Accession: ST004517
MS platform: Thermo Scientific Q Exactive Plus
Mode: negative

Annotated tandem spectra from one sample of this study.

spec = Spectrum(SpectrumId=1, Energy=30, RtS=346, PrecursorMz=220.0618, Z="1-", x=np.array([50.9189,72.9931,75.0085,112.0774,116.0505,121.1610,130.0660,132.0453,132.0810,144.0450,158.0610,174.0557,176.0713,183.2163,202.0510,220.0614]), ab=np.array([2,4,9,3,3,2,24,39,4,8,40,9,24,3,9,100]), ion=["","C2HO3-","C2H3O3-","","C8H6N-","","C9H8N-","C8H6NO-","C9H10N-","C9H6NO-","C10H8NO-","C10H8NO2-","C10H10NO2-","","C11H8NO3-","C11H10NO4- (precursor)"])
Annotation: The ion is C11H10NO4-. Likely class: Indoles and derivatives.

spec = Spectrum(SpectrumId=2, Energy=30, RtS=350, PrecursorMz=363.1201, Z="1-", x=np.array([61.9881,108.0452,123.0322,136.0766,138.0559,182.0460,214.1240,227.0829,242.1060,257.1294,258.1319,345.1088,363.1190]), ab=np.array([2,3,2,17,38,4,2,3,12,100,4,28,10]), ion=["","","","C8H10NO-","C7H8NO2-","C8H8NO4-","","","C14H14N2O2-•","C15H17N2O2-","","C17H17N2O6-","C17H19N2O7- (precursor)"])
Annotation: Ion formula probably C17H19N2O7-.

spec = Spectrum(SpectrumId=3, Energy=30, RtS=351, PrecursorMz=421.1372, Z="1-", x=np.array([68.0959,68.0999,212.0830,255.0886,256.0907,375.1315]), ab=np.array([2,5,7,100,5,15]), ion=["","","C12H10N3O-","","","C17H19N4O6-"])
Annotation: The ion is C18H21N4O8-.

spec = Spectrum(SpectrumId=4, Energy=30, RtS=354, PrecursorMz=348.1669, Z="1-", x=np.array([61.9884,88.0403,114.0558]), ab=np.array([100,4,2]), ion=["","C3H6NO2-",""])
Annotation: The ion is C15H26NO8-.

spec = Spectrum(SpectrumId=5, Energy=30, RtS=355, PrecursorMz=375.1315, Z="1-", x=np.array([212.0830,241.0734,255.0888,256.0925,375.1302]), ab=np.array([18,8,100,5,20]), ion=["C12H10N3O-","C12H9N4O2-","C13H11N4O2-","","C17H19N4O6- (precursor)"])
Annotation: C17H20N4O6, seen as [M-H]-. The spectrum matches Riboflavin, Cc1cc2nc3c(O)nc(=O)nc-3n(CC(O)C(O)C(O)CO)c2cc1C (MSI level 2). Compound class: Organoheterocyclic compounds / Pteridines and derivatives.

spec = Spectrum(SpectrumId=6, Energy=30, RtS=356, PrecursorMz=204.0703, Z="1-", x=np.array([69.0516,73.0295,98.0610,112.0768,126.0559,148.0437,156.0667,192.9956,204.0696]), ab=np.array([8,12,24,22,8,100,98,8,98]), ion=["","C3H5O2-","C5H8NO-","C6H10NO-","C6H8NO2-","C5H10NO2S-","C7H10NO3-","","C8H14NO3S- (precursor)"])
Annotation: The ion is C8H14NO3S-.

spec = Spectrum(SpectrumId=7, Energy=30, RtS=358, PrecursorMz=254.1038, Z="1-", x=np.array([81.9945,94.0297,96.0454,96.9599,123.0326,124.0402,129.0558,170.0116,175.1131,178.0876,208.0984,208.1167,226.1097,244.1943,254.1039]), ab=np.array([2,10,4,19,10,38,3,2,3,3,8,2,3,2,100]), ion=["","C5H4NO-","C5H6NO-","","C6H5NO2-•","C6H6NO2-","C6H9O3-","","","C10H12NO2-","C11H14NO3-","","","","C12H16NO5- (precursor)"])
Annotation: The ion is C12H16NO5-.

spec = Spectrum(SpectrumId=8, Energy=30, RtS=359, PrecursorMz=229.0984, Z="1-", x=np.array([62.9537,69.0714,72.0090,74.0245,85.9889,91.0491,92.0505,100.0403,116.0505,142.0659,144.1129,156.0698,156.0814,167.1078,168.0811,183.0921,185.1084,229.0975]), ab=np.array([4,13,10,5,4,4,100,52,47,27,4,6,9,6,9,26,90,83]), ion=["","","C2H2NO2-","C2H4NO2- glycinate","","","C6H6N-","C4H6NO2-","C8H6N-","C10H8N-","","","C11H10N-","","C12H10N-","C12H11N2-","C12H13N2-","C13H13N2O2- (precursor)"])
Annotation: Neutral formula C13H14N2O2 ([M-H]-); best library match Tetrahydroharman-3-carboxylic acid, SMILES CC1NC(C(=O)O)Cc2c1[nH]c1ccccc21. Isomers are not excluded.

spec = Spectrum(SpectrumId=9, Energy=30, RtS=360, PrecursorMz=370.1873, Z="1-", x=np.array([61.9884,84.0090,128.0351,130.0874,245.0591,271.3210,285.1704,309.2994]), ab=np.array([54,100,14,5,8,5,12,5]), ion=["","C3H2NO2-","C5H6NO3-","C6H12NO2-","","","C15H25O5-",""])
Annotation: Precursor ion composition C18H28NO7-; no structure assigned.

spec = Spectrum(SpectrumId=10, Energy=30, RtS=362, PrecursorMz=328.2246, Z="1-", x=np.array([61.9884,68.0063,69.0993,116.0716,129.1035,130.0879,171.1507,181.1331,183.1497,185.1656,211.1452,284.2339,328.2241]), ab=np.array([2,10,1,68,5,2,12,2,2,2,10,17,100]), ion=["","","","C5H10NO2-","C6H13N2O-","","C9H19N2O-","","","","C11H19N2O2-","C15H30N3O2-","C16H30N3O4- (precursor)"])
Annotation: Likely formula C16H31N3O4 ([M-H]-, ion C16H30N3O4-).

spec = Spectrum(SpectrumId=11, Energy=30, RtS=363, PrecursorMz=227.1293, Z="1-", x=np.array([97.0657,153.1280,165.1284,191.1067,197.1180,209.1180,227.1288]), ab=np.array([2,7,8,1,5,7,100]), ion=["C6H9O-","C10H17O-","C11H17O-","","C11H17O3-","C12H17O3-","C12H19O4- (precursor)"])
Annotation: Likely formula C12H20O4 ([M-H]-, ion C12H19O4-).

spec = Spectrum(SpectrumId=12, Energy=30, RtS=363, PrecursorMz=217.1084, Z="1-", x=np.array([127.1123,137.0971,155.1076,173.1181,180.0643,181.0867,199.0975,217.1079]), ab=np.array([4,16,33,9,3,6,51,100]), ion=["C8H15O-","C9H13O-","C9H15O2-","C9H17O3-","","C10H13O3-","C10H15O4-","C10H17O5- (precursor)"])
Annotation: The ion is C10H17O5-.

spec = Spectrum(SpectrumId=13, Energy=30, RtS=364, PrecursorMz=299.1502, Z="1-", x=np.array([59.0137,97.0655,114.0557,115.0398,120.1469,125.9514,130.0869,132.9499,149.0968,151.1124,171.0769,171.1025,183.0666,193.1593,219.1391,237.1499,238.1542,263.1290,281.1160,281.1397,281.2548,299.1498]), ab=np.array([1,4,3,4,1,1,2,1,1,2,2,3,2,8,12,14,2,3,1,15,1,100]), ion=["C2H3O2-","C6H9O-","","C5H7O3-","","","","","C10H13O-","C10H15O-","","C9H15O3-","C9H11O4-","C13H21O-","C14H19O2-","C14H21O3-","","C15H19O4-","","C15H21O5-","","C15H23O6- (precursor)"])
Annotation: Likely formula C15H24O6 ([M-H]-, ion C15H23O6-).
Possible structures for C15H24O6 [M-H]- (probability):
- 3-[3,5-bis(2-carboxyethyl)cyclohexyl]propanoic acid, O=C(O)CCC1CC(CCC(=O)O)CC(CCC(=O)O)C1, p=0.07
- CC(O)C1CC(=O)C(CCCCCCC(=O)O)C1C(=O)O, p=0.04
- none of these, p=0.89

spec = Spectrum(SpectrumId=14, Energy=30, RtS=368, PrecursorMz=172.0982, Z="1-", x=np.array([88.0403,116.0719,128.1080,130.0872,172.0981]), ab=np.array([45,5,8,100,40]), ion=["C3H6NO2-","C5H10NO2-","C7H14NO-","C6H12NO2-","C8H14NO3- (precursor)"])
Annotation: Likely formula C8H15NO3 ([M-H]-, ion C8H14NO3-). Likely class: Carboxylic acids and derivatives.
Possible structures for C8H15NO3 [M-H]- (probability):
- N-acetyl-l-leucine, CC(=O)NC(CC(C)C)C(=O)O, p=0.44
- N-Acetyl-allo-isoleucine, CCC(C)C(NC(C)=O)C(=O)O, p=0.08
- none of these, p=0.48

spec = Spectrum(SpectrumId=15, Energy=30, RtS=373, PrecursorMz=190.0511, Z="1-", x=np.array([58.9588,68.0847,100.9883,102.9487,120.0450,128.0505,131.0372,144.0453,146.0610,146.9385,147.0643,172.0401,190.0510]), ab=np.array([3,14,2,39,5,4,4,21,100,12,5,5,27]), ion=["","","","","C7H6NO-","","","C9H6NO-","C9H8NO-","","","C10H6NO2-","C10H8NO3- (precursor)"])
Annotation: The ion is C10H8NO3-. Likely class: Indoles and derivatives.

spec = Spectrum(SpectrumId=16, Energy=30, RtS=377, PrecursorMz=267.0513, Z="1-", x=np.array([123.0087,123.0452,137.0242,137.0600,139.0398,163.0037,165.0556,191.0349,193.0505,209.0457,219.0296,221.0461,237.0404,239.0576,267.0511]), ab=np.array([5,5,100,3,3,4,3,2,2,6,2,2,42,3,46]), ion=["","C7H7O2-","C7H5O3-","","","","","","","C10H9O5-","","","C11H9O6-","","C12H11O7- (precursor)"])
Annotation: Likely formula C12H12O7 ([M-H]-, ion C12H11O7-).

spec = Spectrum(SpectrumId=17, Energy=30, RtS=377, PrecursorMz=203.1291, Z="1-", x=np.array([64.9504,87.0449,99.0812,127.1127,143.1075,155.1079,157.1229,185.1183,201.1130,203.1289]), ab=np.array([2,3,8,3,4,4,15,15,5,100]), ion=["","C4H7O2-","C6H11O-","C8H15O-","C8H15O2-","C9H15O2-","C9H17O2-","C10H17O3-","","C10H19O4- (precursor)"])
Annotation: The ion is C10H19O4-.

spec = Spectrum(SpectrumId=18, Energy=30, RtS=379, PrecursorMz=320.1618, Z="1-", x=np.array([73.0406,115.0874,127.0873,136.0765,147.0345,147.0453,154.0983,155.0823,158.8837,163.0878,164.0715,172.1090,219.1505,233.1644,247.0820,258.1281,276.1712,320.1614]), ab=np.array([3,7,3,3,2,12,5,7,2,3,38,51,13,2,2,2,7,100]), ion=["C2H5N2O-","C5H11N2O-","C6H11N2O-","C8H10NO-","","C9H7O2-","C7H12N3O-","C7H11N2O2-","","C9H11N2O-","C9H10NO2-","C7H14N3O2-","C13H19N2O-","","","","C15H22N3O2-","C16H22N3O4- (precursor)"])
Annotation: The ion is C16H22N3O4-.
